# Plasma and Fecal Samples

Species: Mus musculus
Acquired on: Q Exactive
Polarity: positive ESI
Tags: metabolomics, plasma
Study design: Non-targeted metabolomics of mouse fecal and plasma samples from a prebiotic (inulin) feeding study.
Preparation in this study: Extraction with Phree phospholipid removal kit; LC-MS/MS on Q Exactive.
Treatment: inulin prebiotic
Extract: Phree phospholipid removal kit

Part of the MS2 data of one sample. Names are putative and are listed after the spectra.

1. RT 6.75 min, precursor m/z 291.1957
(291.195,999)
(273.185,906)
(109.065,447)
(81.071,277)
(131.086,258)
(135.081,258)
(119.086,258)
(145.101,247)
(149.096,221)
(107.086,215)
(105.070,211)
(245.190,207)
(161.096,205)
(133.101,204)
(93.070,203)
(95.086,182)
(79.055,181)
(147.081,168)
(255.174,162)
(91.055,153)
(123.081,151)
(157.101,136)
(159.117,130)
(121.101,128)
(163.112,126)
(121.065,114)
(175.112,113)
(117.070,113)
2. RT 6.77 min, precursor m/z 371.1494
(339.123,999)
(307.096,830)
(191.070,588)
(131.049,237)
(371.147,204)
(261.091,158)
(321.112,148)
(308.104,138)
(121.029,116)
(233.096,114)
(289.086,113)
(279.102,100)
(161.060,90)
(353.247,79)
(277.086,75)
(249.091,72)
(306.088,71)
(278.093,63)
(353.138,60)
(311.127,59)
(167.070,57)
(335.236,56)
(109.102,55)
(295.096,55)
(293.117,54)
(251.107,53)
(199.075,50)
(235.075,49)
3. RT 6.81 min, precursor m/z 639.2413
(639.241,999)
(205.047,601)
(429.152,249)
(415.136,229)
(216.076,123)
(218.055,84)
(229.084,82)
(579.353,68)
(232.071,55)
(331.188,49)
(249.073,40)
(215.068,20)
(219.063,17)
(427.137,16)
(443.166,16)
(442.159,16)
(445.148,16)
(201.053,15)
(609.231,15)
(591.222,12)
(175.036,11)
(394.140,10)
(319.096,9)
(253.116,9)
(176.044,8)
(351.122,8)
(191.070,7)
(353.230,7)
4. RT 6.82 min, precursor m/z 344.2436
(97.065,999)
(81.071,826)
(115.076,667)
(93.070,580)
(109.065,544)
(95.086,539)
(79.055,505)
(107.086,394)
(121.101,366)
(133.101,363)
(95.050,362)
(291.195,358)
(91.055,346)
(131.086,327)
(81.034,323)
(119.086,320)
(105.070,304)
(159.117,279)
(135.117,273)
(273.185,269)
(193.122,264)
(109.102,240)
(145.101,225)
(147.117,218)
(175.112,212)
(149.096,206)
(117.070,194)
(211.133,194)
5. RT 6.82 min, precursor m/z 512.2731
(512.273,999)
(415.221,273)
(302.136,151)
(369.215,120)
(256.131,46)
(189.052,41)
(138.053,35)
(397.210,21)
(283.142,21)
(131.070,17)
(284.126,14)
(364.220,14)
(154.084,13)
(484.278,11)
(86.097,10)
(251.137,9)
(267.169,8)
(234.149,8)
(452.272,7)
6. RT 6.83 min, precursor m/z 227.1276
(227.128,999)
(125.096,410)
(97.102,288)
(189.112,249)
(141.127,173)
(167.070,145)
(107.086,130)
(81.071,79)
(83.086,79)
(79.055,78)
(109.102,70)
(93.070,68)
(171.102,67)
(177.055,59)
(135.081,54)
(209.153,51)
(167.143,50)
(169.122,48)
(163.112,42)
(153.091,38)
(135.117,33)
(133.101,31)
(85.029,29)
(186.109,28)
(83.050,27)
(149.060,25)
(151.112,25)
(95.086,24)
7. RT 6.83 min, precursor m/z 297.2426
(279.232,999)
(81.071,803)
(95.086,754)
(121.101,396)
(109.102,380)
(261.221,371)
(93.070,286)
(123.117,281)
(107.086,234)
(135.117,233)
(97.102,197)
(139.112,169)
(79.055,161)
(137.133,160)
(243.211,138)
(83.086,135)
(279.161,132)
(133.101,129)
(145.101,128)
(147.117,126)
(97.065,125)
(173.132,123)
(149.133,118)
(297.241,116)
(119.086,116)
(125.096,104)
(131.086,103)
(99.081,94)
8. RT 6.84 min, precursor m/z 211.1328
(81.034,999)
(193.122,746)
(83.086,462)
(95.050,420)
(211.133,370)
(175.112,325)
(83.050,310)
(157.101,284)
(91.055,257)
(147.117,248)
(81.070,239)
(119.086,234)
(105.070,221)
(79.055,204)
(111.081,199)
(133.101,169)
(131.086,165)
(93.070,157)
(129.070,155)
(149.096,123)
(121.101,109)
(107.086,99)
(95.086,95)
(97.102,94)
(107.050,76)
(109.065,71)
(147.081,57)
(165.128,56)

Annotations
1 (291.1957): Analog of 8-[3-oxo-2-[(E)-pent-2-enyl]cyclopenten-1-yl]octanoic acid (CCC=CCC1=C(CCCCCCCC(=O)O)CCC1=O); mass difference -2.0157, -H2. So [M+H]+ of C18H26O3. Most simply two fewer hydrogens (one more ring or double bond), position undetermined. The scaffold is a hypothesis.
Assigned peaks: 79.055: C6H7+; 81.071: C6H9+; 91.055: C7H7+; 93.070: C7H9+ (C11H18O3 lost); 95.086: C7H11+ (C11H16O3 lost); 105.070: C8H9+ (C10H18O3 lost); 107.086: C8H11+ (C10H16O3 lost); 109.065: C7H9O+ (C11H18O2 lost); 117.070: C9H9+ (C9H18O3 lost); 119.086: C9H11+ (C9H16O3 lost); 121.065: C8H9O+ (C10H18O2 lost); 121.101: C9H13+ (C9H14O3 lost); 123.081: C8H11O+ (C10H16O2 lost); 131.086: C10H11+ (C8H16O3 lost); 133.101: C10H13+ (C8H14O3 lost); 135.081: C9H11O+ (C9H16O2 lost); 145.101: C11H13+ (C7H14O3 lost); 147.081: C10H11O+ (C8H16O2 lost); 149.096: C10H13O+ (C8H14O2 lost); 157.101: C12H13+ (C6H14O3 lost); 159.117: C12H15+ (C6H12O3 lost); 161.096: C11H13O+ (C7H14O2 lost); 163.112: C11H15O+ (C7H12O2 lost); 175.112: C12H15O+ (C6H12O2 lost); 245.190: C17H25O+ (CH2O2 lost); 255.174: C18H23O+ (2 H2O lost); 273.185: C18H25O2+ (H2O lost); 291.195: C18H27O3+ precursor
2 (371.1494): Ion formula probably C21H23O6+.
Assigned peaks: 109.102: C8H13+; 121.029: C7H5O2+; 131.049: C9H7O+; 161.060: C10H9O2+; 167.070: C9H11O3+; 191.070: C11H11O3+ (C10H12O3 lost); 199.075: C13H11O2+ (C8H12O4 lost); 233.096: C17H13O+ (C4H10O5 lost); 235.075: C16H11O2+ (C5H12O4 lost); 249.091: C17H13O2+ (C4H10O4 lost); 251.107: C17H15O2+ (C4H8O4 lost); 261.091: C18H13O2+ (C3H10O4 lost); 277.086: C18H13O3+ (C3H10O3 lost); 279.102: C18H15O3+ (C3H8O3 lost); 289.086: C19H13O3+ (C2H10O3 lost); 293.117: C19H17O3+ (C2H6O3 lost); 295.096: C18H15O4+ (C3H8O2 lost); 307.096: C19H15O4+ (C2H8O2 lost); 308.104: C19H16O4+•; 321.112: C20H17O4+ (CH6O2 lost); 339.123: C20H19O5+ (CH4O lost); 353.138: C21H21O5+ (H2O lost); 371.147: C21H23O6+ precursor
3 (639.2413): Ion C32H40NaO12+, likely [M+Na]+ of C32H40O12; structure open.
Assigned peaks: 205.047: C9H10NaO4+; 216.076: C11H13NaO3+•; 218.055: C10H11NaO4+•; 229.084: C12H14NaO3+; 249.073: C11H14NaO5+; 331.188: C18H28NaO4+; 415.136: C20H24NaO8+; 429.152: C21H26NaO8+; 639.241: C32H40NaO12+ precursor
4 (344.2436): Ion C18H34NO5+, likely [M+NH4]+ of C18H30O5; structure open.
Assigned peaks: 79.055: C6H7+; 81.034: C5H5O+; 81.071: C6H9+; 91.055: C7H7+; 93.070: C7H9+; 95.050: C6H7O+; 95.086: C7H11+; 97.065: C6H9O+; 105.070: C8H9+; 107.086: C8H11+; 109.065: C7H9O+; 109.102: C8H13+; 115.076: C6H11O2+; 117.070: C9H9+; 119.086: C9H11+; 121.101: C9H13+; 131.086: C10H11+; 133.101: C10H13+; 135.117: C10H15+; 145.101: C11H13+ (C7H21NO5 lost); 147.117: C11H15+ (C7H19NO5 lost); 149.096: C10H13O+ (C8H21NO4 lost); 159.117: C12H15+ (C6H19NO5 lost); 175.112: C12H15O+ (C6H19NO4 lost); 211.133: C12H19O3+ (C6H15NO2 lost); 273.185: C18H25O2+ (H9NO3 lost); 291.195: C18H27O3+ (2 H2O + NH3 lost)
5 (512.2731): Ion C26H39N3NaO6+, likely [M+Na]+ of C26H39N3O6; structure open.
Assigned peaks: 131.070: C6H11O3+; 138.053: C5H9NNaO2+; 154.084: C6H13NNaO2+; 189.052: C9H10NaO3+; 256.131: C14H19NNaO2+; 283.142: C15H20N2NaO2+; 284.126: C15H19NNaO3+; 369.215: C20H30N2NaO3+ (C6H9NO3 lost); 397.210: C21H30N2NaO4+ (C5H9NO2 lost); 415.221: C21H32N2NaO5+ (C5H7NO lost); 512.273: C26H39N3NaO6+ precursor
6 (227.1276): Ion formula C12H19O4+; adduct and structure open. Possibly formed in the source.
Assigned peaks: 79.055: C6H7+ (C6H12O4 lost); 81.071: C6H9+ (C6H10O4 lost); 83.050: C5H7O+ (C7H12O3 lost); 83.086: C6H11+ (C6H8O4 lost); 85.029: C4H5O2+ (C8H14O2 lost); 93.070: C7H9+ (C5H10O4 lost); 95.086: C7H11+ (C5H8O4 lost); 97.102: C7H13+ (C5H6O4 lost); 107.086: C8H11+ (C4H8O4 lost); 109.102: C8H13+ (C4H6O4 lost); 125.096: C8H13O+ (C4H6O3 lost); 133.101: C10H13+ (C2H6O4 lost); 135.081: C9H11O+ (C3H8O3 lost); 135.117: C10H15+ (C2H4O4 lost); 141.127: C9H17O+ (C3H2O3 lost); 149.060: C9H9O2+ (C3H10O2 lost); 151.112: C10H15O+ (C2H4O3 lost); 153.091: C9H13O2+ (C3H6O2 lost); 163.112: C11H15O+ (CH2O2 + H2O lost); 167.070: C9H11O3+ (C3H8O lost); 169.122: C10H17O2+ (C2H2O2 lost); 171.102: C9H15O3+ (C3H4O lost); 189.112: C9H17O4+ (C3H2 lost); 227.128: C12H19O4+ precursor
7 (297.2426): Ion formula C18H33O3+; adduct and structure open.
Assigned peaks: 79.055: C6H7+; 81.071: C6H9+; 83.086: C6H11+; 93.070: C7H9+; 95.086: C7H11+; 97.065: C6H9O+; 97.102: C7H13+; 99.081: C6H11O+ (C12H22O2 lost); 107.086: C8H11+ (C10H22O3 lost); 109.102: C8H13+ (C10H20O3 lost); 119.086: C9H11+ (C9H22O3 lost); 121.101: C9H13+ (C9H20O3 lost); 123.117: C9H15+ (C9H18O3 lost); 125.096: C8H13O+ (C10H20O2 lost); 131.086: C10H11+ (C8H22O3 lost); 133.101: C10H13+ (C8H20O3 lost); 135.117: C10H15+ (C8H18O3 lost); 137.133: C10H17+ (C8H16O3 lost); 139.112: C9H15O+ (C9H18O2 lost); 145.101: C11H13+ (C7H20O3 lost); 147.117: C11H15+ (C7H18O3 lost); 149.133: C11H17+ (C7H16O3 lost); 243.211: C18H27+ (3 H2O lost); 261.221: C18H29O+ (2 H2O lost); 279.232: C18H31O2+ (H2O lost); 297.241: C18H33O3+ precursor
8 (211.1328): Ion formula C12H19O3+; adduct and structure open.
Assigned peaks: 79.055: C6H7+ (C6H12O3 lost); 81.034: C5H5O+ (C7H14O2 lost); 81.070: C6H9+ (C6H10O3 lost); 83.050: C5H7O+ (C7H12O2 lost); 83.086: C6H11+ (C6H8O3 lost); 91.055: C7H7+ (C5H12O3 lost); 93.070: C7H9+ (C5H10O3 lost); 95.050: C6H7O+ (C6H12O2 lost); 95.086: C7H11+ (C5H8O3 lost); 97.102: C7H13+ (C5H6O3 lost); 105.070: C8H9+ (C4H10O3 lost); 107.050: C7H7O+ (C5H12O2 lost); 107.086: C8H11+ (C4H8O3 lost); 109.065: C7H9O+ (C5H10O2 lost); 111.081: C7H11O+ (C5H8O2 lost); 119.086: C9H11+ (C3H8O3 lost); 121.101: C9H13+ (C3H6O3 lost); 129.070: C10H9+ (C2H10O3 lost); 131.086: C10H11+ (C2H8O3 lost); 133.101: C10H13+ (C2H6O3 lost); 147.081: C10H11O+ (C2H8O2 lost); 147.117: C11H15+ (CH2O2 + H2O lost); 149.096: C10H13O+ (C2H6O2 lost); 157.101: C12H13+ (3 H2O lost); 165.128: C11H17O+ (CH2O2 lost); 175.112: C12H15O+ (2 H2O lost); 193.122: C12H17O2+ (H2O lost); 211.133: C12H19O3+ precursor
